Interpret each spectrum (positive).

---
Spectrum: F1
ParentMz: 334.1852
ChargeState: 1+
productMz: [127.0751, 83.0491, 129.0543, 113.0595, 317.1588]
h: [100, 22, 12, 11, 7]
ann: ["C7H11O2+", "C5H7O+", "C6H9O3+", "C6H9O2+", "C15H25O7+"]
ID: Likely formula C15H24O7 ([M+NH4]+, ion C15H28NO7+). Elutes at 3.5 min.

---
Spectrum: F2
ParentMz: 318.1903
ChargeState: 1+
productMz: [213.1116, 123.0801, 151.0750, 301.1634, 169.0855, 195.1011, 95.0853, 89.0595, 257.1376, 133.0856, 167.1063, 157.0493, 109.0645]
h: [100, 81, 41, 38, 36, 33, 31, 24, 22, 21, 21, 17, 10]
ann: ["C11H17O4+", "C8H11O+", "C9H11O2+", "C15H25O6+", "C9H13O3+", null, "C7H11+", "C4H9O2+", "C13H21O5+", "C6H13O3+", "C10H15O2+", "C7H9O4+", "C7H9O+"]
ID: Composition C15H28NO6+; not identified further. Elutes at 3.6 min.

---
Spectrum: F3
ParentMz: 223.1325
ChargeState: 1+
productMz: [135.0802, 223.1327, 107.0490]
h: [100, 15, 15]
ann: ["C9H11O+", "C13H19O3+ precursor", "C7H7O+"]
ID: Composition C13H19O3+; not identified further. Elutes at 3.8 min.

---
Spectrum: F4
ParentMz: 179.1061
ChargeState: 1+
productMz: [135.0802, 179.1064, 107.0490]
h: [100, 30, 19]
ann: ["C9H11O+", "C11H15O2+ precursor", "C7H7O+"]
ID: Composition C11H15O2+; not identified further. Elutes at 3.8 min.
Possible structures for C11H14O2 [M+H]+ (probability): 3-(4-hydroxyphenyl)-3-methylbutanal, CC(C)(CC=O)c1ccc(O)cc1 0.21; 2,4,4-trimethyl-1,3-benzodioxine, CC1Oc2ccccc2C(C)(C)O1 0.03; other 0.76

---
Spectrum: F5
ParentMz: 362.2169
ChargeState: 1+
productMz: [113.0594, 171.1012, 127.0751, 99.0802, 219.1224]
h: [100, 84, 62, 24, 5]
ann: ["C6H9O2+", "C9H15O3+", "C7H11O2+", "C6H11O+", "C10H19O5+"]
ID: Composition C17H32NO7+; not identified further. Elutes at 3.8 min.

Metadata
Organism or sample type: Homo sapiens
Acquired on: Q Exactive
Study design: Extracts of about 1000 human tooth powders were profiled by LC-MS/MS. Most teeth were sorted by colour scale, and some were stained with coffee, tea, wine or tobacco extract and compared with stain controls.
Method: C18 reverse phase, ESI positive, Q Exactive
Material: tooth powder
Extract: methanol-water (1:1)
Clinical group: no disease reported
Title: phase2 1000 teeth
